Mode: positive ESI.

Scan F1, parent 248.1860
79.0545:2 93.0700:3 107.0856:1 125.0599:2 133.1014:9 135.1170:100 136.1203:11 139.0755:2 149.1327:5[C11H17+ loss of CH9NO4] 159.1170:2 177.1276:11[C12H17O+ loss of H9NO3] 178.1309:2 195.1381:15[C12H19O2+ loss of 2 H2O + NH3] 196.1414:2 213.1487:5[C12H21O3+ loss of H2O + NH3]
Which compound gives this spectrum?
Ion C12H26NO4+, likely [M+NH4]+ of C12H22O4; structure open. Confidence 0.99. tR 147 s.

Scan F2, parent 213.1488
57.0704:2 67.0547:1 79.0545:5[C6H7+ loss of C6H14O3] 81.0701:2 93.0700:6[C7H9+ loss of C5H12O3] 95.0856:1 107.0856:3 125.0599:4 133.1014:10 134.1047:1 135.1170:100 136.1203:11 139.0755:3 149.1327:6[C11H17+ loss of CH2O2 + H2O] 151.1119:1 159.1171:2 177.1276:7[C12H17O+ loss of 2 H2O] 195.1381:6[C12H19O2+ loss of H2O]
Which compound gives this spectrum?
Composition C12H21O3+; not identified further. Confidence 1.00. tR 148 s.

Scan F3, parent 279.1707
72.0811:1[C4H10N+] 86.0966:100[C5H12N+ loss of C10H11NO3] 87.0999:6 120.0810:65[C8H10N+ loss of C7H13NO3] 121.0843:5 132.1021:2[C6H14NO2+ loss of C9H9NO] 149.0236:2[C8H5O3+ loss of C7H18N2] 162.0552:20 163.0392:2 166.0865:14[C9H12NO2+ loss of C6H11NO] 167.0897:1 190.0500:3 206.1522:1 233.1651:2 279.1707:7[C15H23N2O3+ (precursor)]
What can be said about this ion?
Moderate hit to H-Leu-Phe-OH, CC(C)CC(N)C(=O)NC(Cc1ccccc1)C(=O)O; C15H22N2O3 as [M+H]+. The formula is firmer than the structure. Belongs to Organic acids and derivatives > Carboxylic acids and derivatives. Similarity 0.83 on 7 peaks. tR 148 s.

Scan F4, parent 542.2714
86.0966:100[C5H12N+] 120.0810:13[C8H10N+] 152.0708:15[C8H10NO2+] 166.0865:14[C9H12NO2+] 169.1337:14[C9H17N2O+] 187.1443:29[C9H19N2O2+] 191.0705:25[C11H11O3+] 200.0919:20[C9H14NO4+] 218.1027:19[C9H16NO5+] 221.1288:27[C12H17N2O2+] 251.1393:16[C13H19N2O3+] 265.1550:45[C14H21N2O3+] 279.1344:14[C14H19N2O4+] 279.1706:29[C15H23N2O3+] 293.1499:17[C15H21N2O4+] 295.1657:29[C15H23N2O4+] 313.1761:20[C15H25N2O5+] 331.1869:16[C15H27N2O6+]
Identity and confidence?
Ion C25H40N3O10+, likely [M+H]+ of C25H39N3O10; structure open. Confidence 0.92. tR 149 s.
Structure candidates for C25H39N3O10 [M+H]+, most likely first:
CC(C)CC(NC(=O)C(NCC(=O)C(O)C(O)C(O)CO)C(C)O)C(=O)NC(Cc1ccccc1)C(=O)O (in silico): 0.16
CCC(C)C(NC(=O)C(NCC(=O)C(O)C(O)C(O)CO)C(C)O)C(=O)NC(Cc1ccccc1)C(=O)O (in silico): 0.03
other: 0.81

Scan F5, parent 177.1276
58.0657:17 91.0543:34[C7H7+ loss of C5H10O] 93.0700:26[C7H9+ loss of C5H8O] 105.0337:18[C7H5O+ loss of C5H12] 107.0857:19[C8H11+ loss of C4H6O] 115.0756:17 117.0701:25[C9H9+ loss of C3H8O] 119.0494:27[C8H7O+ loss of C4H10] 128.9509:27 131.0858:20[C10H11+ loss of C2H6O] 131.9745:19 133.1014:100 134.1046:17 135.1170:65 149.0233:16 149.1328:21[C11H17+ loss of CO] 159.1171:34[C12H15+ loss of H2O] 177.1276:79[C12H17O+ (precursor)]
Which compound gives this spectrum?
Composition C12H17O+; not identified further. Confidence 1.00. tR 149 s.

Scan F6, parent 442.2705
72.0811:54[C4H10N+] 73.0845:2 100.0758:2 107.0492:16[C7H7O+] 108.0526:1 112.1122:4 149.0600:5[C9H9O2+] 205.1338:18[C12H17N2O+] 206.1178:100[C12H16NO2+] 207.1212:12 220.1335:7[C13H18NO2+] 223.1444:3 276.2073:5[C16H26N3O+ loss of C9H10O3] 277.1914:7[C16H25N2O2+ loss of C9H11NO2] 278.1945:1 294.2179:5[C16H28N3O2+ loss of C9H8O2] 425.2433:3 442.2704:22[C25H36N3O4+ (precursor)]
Best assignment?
Ion C25H36N3O4+, likely [M+H]+ of C25H35N3O4; structure open. Class: Phenols. Confidence 0.96. tR 149 s.
Structure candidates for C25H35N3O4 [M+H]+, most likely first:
NCCCCN(CCCNC(=O)CCc1ccc(O)cc1)C(=O)CCc1ccc(O)cc1 (in silico): 0.17
O=C(CCc1ccc(O)cc1)NCCCCNCCCNC(=O)CCc1ccc(O)cc1 (in silico): 0.03
other: 0.80

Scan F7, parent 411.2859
70.0655:72[C4H8N+] 72.0812:100[C4H10N+] 81.0702:19[C6H9+] 84.0810:22[C5H10N+] 86.0966:33[C5H12N+] 95.0493:22[C6H7O+] 104.1071:22[C5H14NO+] 107.0856:16[C8H11+] 109.1015:15[C8H13+] 116.0708:82[C5H10NO2+] 121.1014:15 197.0380:22 212.0710:29[C13H10NO2+ loss of C9H29NO3] 357.2540:18[C22H33N2O2+ loss of 3 H2O] 375.2646:38[C22H35N2O3+ loss of 2 H2O] 377.2805:24 393.2755:58[C22H37N2O4+ loss of H2O] 411.2865:16[C22H39N2O5+ (precursor)]
Best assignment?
Ion C22H39N2O5+, likely [M+H]+ of C22H38N2O5; structure open. Confidence 0.80. tR 151 s.

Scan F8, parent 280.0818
70.0655:11[C4H8N+] 86.0966:19 116.0706:6[C5H10NO2+ loss of C8H4O4] 120.0809:13[C8H10N+ loss of C5H4O6] 146.0601:10[C9H8NO+ loss of C4H6O5] 162.0551:100[C9H8NO2+ loss of C4H6O4] 163.0585:12 167.0816:20 174.0551:6[C10H8NO2+ loss of C3H6O4] 188.0706:12[C11H10NO2+ loss of C2H4O4] 190.0500:18[C10H8NO3+ loss of C3H6O3] 216.0658:22[C12H10NO3+ loss of CH2O2 + H2O] 217.0694:5 234.0762:15[C12H12NO4+ loss of CH2O2] 239.0002:8 239.0594:5 253.0385:5 262.0710:14[C13H12NO5+ loss of H2O]
What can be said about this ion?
Ion C13H14NO6+, likely [M+H]+ of C13H13NO6; structure open. Confidence 0.96. tR 151 s.

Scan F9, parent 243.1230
91.0543:6[C7H7+ loss of C5H12O5] 117.0700:5[C9H9+ loss of C3H10O5] 119.0857:75[C9H11+ loss of C3H8O5] 120.0890:7 125.0598:5[C7H9O2+ loss of C5H10O3] 133.1013:18 137.0962:20[C9H13O+ loss of C3H6O4] 147.0805:8[C10H11O+ loss of C2H8O4] 149.0963:6[C10H13O+ loss of C2H6O4] 161.0962:36[C11H13O+ loss of CH6O4] 163.1119:5[C11H15O+ loss of CH4O4] 165.0911:59[C10H13O2+ loss of C2H6O3] 166.0945:6 179.1067:100[C11H15O2+ loss of CH2O2 + H2O] 180.1101:13 189.0911:16[C12H13O2+ loss of 3 H2O] 207.1017:19[C12H15O3+ loss of 2 H2O] 225.1123:13[C12H17O4+ loss of H2O]
What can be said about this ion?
Composition C12H19O5+; not identified further. Confidence 1.00. tR 151 s.

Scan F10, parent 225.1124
91.0543:11[C7H7+ loss of C5H10O4] 107.0856:6[C8H11+ loss of C4H6O4] 117.0700:8[C9H9+ loss of C3H8O4] 119.0857:100[C9H11+ loss of C3H6O4] 120.0890:9 125.0598:5[C7H9O2+ loss of C5H8O2] 133.1013:24 137.0963:27[C9H13O+ loss of C3H4O3] 147.0806:8[C10H11O+ loss of C2H6O3] 149.0963:8[C10H13O+ loss of C2H4O3] 161.0963:31[C11H13O+ loss of CH2O2 + H2O] 163.1119:4[C11H15O+ loss of CH2O3] 165.0912:34[C10H13O2+ loss of C2H4O2] 166.0945:4 167.1068:7[C10H15O2+ loss of C2H2O2] 179.1068:42[C11H15O2+ loss of CH2O2] 180.1101:5 189.0911:7[C12H13O2+ loss of 2 H2O]
Which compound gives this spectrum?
Composition C12H17O4+; not identified further. Confidence 1.00. tR 151 s.

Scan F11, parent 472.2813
72.0811:100[C4H10N+] 100.0758:6[C5H10NO+] 107.0492:12[C7H7O+] 112.1122:7[C7H14N+] 137.0598:21[C8H9O2+] 179.0703:7[C10H11O3+] 205.1338:17[C12H17N2O+] 206.1178:88[C12H16NO2+] 207.1211:11 220.1335:6[C13H18NO2+] 235.1443:18[C13H19N2O2+] 236.1284:84[C13H18NO3+] 237.1317:12 276.2072:6[C16H26N3O+ loss of C10H12O4] 277.1914:7[C16H25N2O2+ loss of C10H13NO3] 306.2179:6[C17H28N3O2+ loss of C9H10O3] 307.2020:5[C17H27N2O3+ loss of C9H11NO2] 472.2810:36[C26H38N3O5+ (precursor)]
Best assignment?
Ion C26H38N3O5+, likely [M+H]+ of C26H37N3O5; structure open. Class: Phenols. Confidence 0.94. tR 152 s.
Structure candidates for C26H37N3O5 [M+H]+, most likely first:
COc1cc(CCC(=O)NCCCN(CCCCN)C(=O)CCc2ccc(O)cc2)ccc1O (in silico): 0.12
COc1cc(CCC(=O)N(CCCCN)CCCNC(=O)CCc2ccc(O)cc2)ccc1O (in silico): 0.05
other: 0.83

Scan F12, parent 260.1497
119.0857:39[C9H11+ loss of C3H11NO5] 120.0890:4 121.1013:5 133.1013:9 137.0963:9[C9H13O+ loss of C3H9NO4] 147.0806:6[C10H11O+ loss of C2H11NO4] 161.0963:24[C11H13O+ loss of CH9NO4] 163.1120:5[C11H15O+ loss of CH7NO4] 165.0912:53[C10H13O2+ loss of C2H9NO3] 166.0946:6 179.1068:100[C11H15O2+ loss of CH7NO3] 180.1101:12 189.0911:16[C12H13O2+ loss of H9NO3] 207.1018:32[C12H15O3+ loss of 2 H2O + NH3] 208.1051:5 225.1124:51[C12H17O4+ loss of H2O + NH3] 226.1157:7 243.1230:16[C12H19O5+ loss of NH3]
Identity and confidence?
Composition C12H22NO5+; not identified further. Confidence 1.00. tR 153 s.

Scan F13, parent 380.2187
56.0500:2 58.0657:1 72.0812:2 74.0604:7[C3H8NO+] 84.0446:2 84.0810:1 86.0966:19[C5H12N+] 101.0711:13[C4H9N2O+] 120.0446:2 120.0810:5[C8H10N+] 142.1229:7[C8H16NO+] 143.1181:5[C7H15N2O+] 166.0865:5[C9H12NO2+] 187.1443:100[C9H19N2O2+ loss of C10H11NO3] 188.1477:10 215.1394:18[C10H19N2O3+ loss of C9H11NO2] 216.1429:2 219.1129:2
Which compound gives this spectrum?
Ion C19H30N3O5+, likely [M+H]+ of C19H29N3O5; structure open. Class: Polypeptides. Confidence 1.00. tR 154 s.
Structure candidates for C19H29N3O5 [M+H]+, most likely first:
Thr-Ile-Phe, CCC(C)C(NC(=O)C(N)C(C)O)C(=O)NC(Cc1ccccc1)C(=O)O: 0.44
Thr-Leu-Phe, CC(C)CC(NC(=O)C(N)C(C)O)C(=O)NC(Cc1ccccc1)C(=O)O: 0.07
other: 0.49

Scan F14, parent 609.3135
70.0655:27[C4H8N+] 86.0966:29[C5H12N+] 116.0708:100[C5H10NO2+] 120.0810:64[C8H10N+] 170.0813:13[C8H12NO3+] 211.1443:10[C11H19N2O2+] 221.1288:20[C12H17N2O2+] 249.1237:25[C13H17N2O3+] 253.1550:8[C13H21N2O3+] 263.1394:72[C14H19N2O3+] 264.1429:10 265.1550:100[C14H21N2O3+] 266.1586:16 283.1657:27[C14H23N2O4+] 293.1500:49[C15H21N2O4+] 301.1760:9[C14H25N2O5+] 311.1604:9[C15H23N2O5+] 440.2187:11[C26H32O6+•]
What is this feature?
Ion C29H45N4O10+, likely [M+H]+ of C29H44N4O10; structure open. Class: Carboxylic acids and derivatives. Confidence 0.91. tR 154 s.

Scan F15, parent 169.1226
81.0701:8[C6H9+ loss of C4H8O2] 86.0966:5 93.0700:4[C7H9+ loss of C3H8O2] 107.0856:5[C8H11+ loss of C2H6O2] 109.0650:14[C7H9O+ loss of C3H8O] 109.1014:57[C8H13+ loss of C2H4O2] 110.1046:5 111.0443:5[C6H7O2+ loss of C4H10] 111.0806:100[C7H11O+ loss of C3H6O] 112.0839:7 113.1075:4 123.0805:6[C8H11O+ loss of C2H6O] 124.0760:4 125.0962:4[C8H13O+ loss of C2H4O] 127.1119:89[C8H15O+ loss of C2H2O] 128.0194:4 128.1152:8 169.1225:19[C10H17O2+ (precursor)]
What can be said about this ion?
Composition C10H17O2+; not identified further. Confidence 1.00. tR 155 s.

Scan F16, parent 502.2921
70.0656:3 72.0812:45[C4H10N+] 84.0810:2 86.0966:5[C5H12N+] 100.0758:5[C5H10NO+] 112.1122:5[C7H14N+] 120.0809:2 137.0599:29[C8H9O2+] 179.0704:10[C10H11O3+] 235.1444:15[C13H19N2O2+] 236.1284:100[C13H18NO3+] 237.1319:15 250.1441:7[C14H20NO3+] 253.1550:3 306.2179:5[C17H28N3O2+ loss of C10H12O4] 307.2023:5[C17H27N2O3+ loss of C10H13NO3] 324.2282:4 502.2917:14[C27H40N3O6+ (precursor)]
Identity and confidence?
Ion C27H40N3O6+, likely [M+H]+ of C27H39N3O6; structure open. Class: Phenols. Confidence 0.97. tR 155 s.
Structure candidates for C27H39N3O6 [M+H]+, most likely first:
COc1cc(CCC(=O)NCCCCNCCCNC(=O)CCc2ccc(O)c(OC)c2)ccc1O (in silico): 0.16
COc1ccc(CCC(=O)NCCCCNCCCNC(=O)CCc2ccc(OC)c(O)c2)cc1O (in silico): 0.03
other: 0.81

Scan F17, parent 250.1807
55.0548:14[C4H7+ loss of C11H17NO2] 59.0497:4[C3H7O+ loss of C12H17NO] 81.0702:1 83.0494:4[C5H7O+ loss of C10H17NO] 95.0856:1 97.0650:1 101.0599:20[C5H9O2+ loss of C10H15N] 102.0632:1 105.0699:1 123.0806:1 136.0759:5[C8H10NO+ loss of C7H14O] 150.1280:55[C10H16N+ loss of C5H8O2] 151.1313:6 179.0703:1 192.1021:2 196.0970:2 235.1084:1 250.1805:100[C15H24NO2+ (precursor)]
Annotation?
Composition C15H24NO2+; not identified further. Confidence 1.00. tR 155 s.

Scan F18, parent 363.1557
70.0655:20[C4H8N+] 81.0701:26[C6H9+] 93.0701:19[C7H9+] 95.0856:23[C7H11+] 107.0856:20[C8H11+] 120.0810:18[C8H10N+] 121.1014:19 123.0442:100[C7H7O2+] 126.0221:21 133.1014:16 135.1169:17 136.0759:23[C8H10NO+] 152.0708:52[C8H10NO2+] 166.0864:56[C9H12NO2+ loss of C9H11NO4] 194.0814:99[C10H12NO3+ loss of C8H11NO3] 223.0603:20[C11H11O5+ loss of C7H12N2O] 235.0869:26[C15H11N2O+ loss of C3H12O5] 363.1569:20[C18H23N2O6+ (precursor)]
Which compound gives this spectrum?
C18H23N2O6+ fits the precursor and fragments; [M+H]+ of C18H22N2O6. Structure not assigned. tR 156 s.

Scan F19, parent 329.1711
70.0655:18[C4H8N+] 86.0966:34[C5H12N+] 116.0707:47[C5H10NO2+] 126.0551:9[C6H8NO2+] 140.0707:9[C7H10NO2+ loss of C8H15NO4] 142.0864:6[C7H12NO2+ loss of C8H13NO4] 152.0708:85[C8H10NO2+ loss of C7H15NO4] 152.1071:6[C9H14NO+ loss of C6H11NO5] 153.0741:9 170.0813:100[C8H12NO3+ loss of C7H13NO3] 171.0846:9 180.0656:8[C9H10NO3+ loss of C6H15NO3] 186.1126:6[C9H16NO3+ loss of C6H9NO3] 197.0921:11[C9H13N2O3+ loss of C6H12O3] 198.0761:6[C9H12NO4+ loss of C6H13NO2] 265.1549:10[C14H21N2O3+ loss of CH2O2 + H2O] 283.1653:10[C14H23N2O4+ loss of CH2O2] 311.1604:7[C15H23N2O5+ loss of H2O]
What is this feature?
Ion C15H25N2O6+, likely [M+H]+ of C15H24N2O6; structure open. Class: Carboxylic acids and derivatives. Confidence 0.87. tR 157 s.

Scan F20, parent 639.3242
86.0966:27[C5H12N+] 116.0707:100[C5H10NO2+] 120.0809:64[C8H10N+] 187.1443:19[C9H19N2O2+] 200.0918:16[C9H14NO4+] 218.1026:19[C9H16NO5+] 221.1287:20[C12H17N2O2+] 251.1392:31[C13H19N2O3+] 263.1393:70[C14H19N2O3+] 264.1428:11 265.1550:38[C14H21N2O3+] 269.1498:12[C13H21N2O4+] 279.1342:20[C14H19N2O4+] 293.1498:17[C15H21N2O4+] 295.1655:50[C15H23N2O4+] 313.1760:25[C15H25N2O5+] 323.1605:23[C16H23N2O5+] 331.1866:16[C15H27N2O6+]
What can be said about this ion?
Ion C30H47N4O11+, likely [M+H]+ of C30H46N4O11; structure open. Class: Carboxylic acids and derivatives. Confidence 0.96. tR 158 s.
Structure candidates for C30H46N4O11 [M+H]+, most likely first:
CC(C)CC(NC(=O)C(NCC(=O)C(O)C(O)C(O)CO)C(C)O)C(=O)NC(Cc1ccccc1)C(=O)N1CCCC1C(=O)O (in silico): 0.18
other: 0.82

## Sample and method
Sample origin: Mus musculus
Instrument: Q Exactive
Material: feces
Method: C18 positive mode DDA Q Exactive
Data set: Maternal Infant Mouse Antibiotics
Keywords: antibiotics, milk
MassIVE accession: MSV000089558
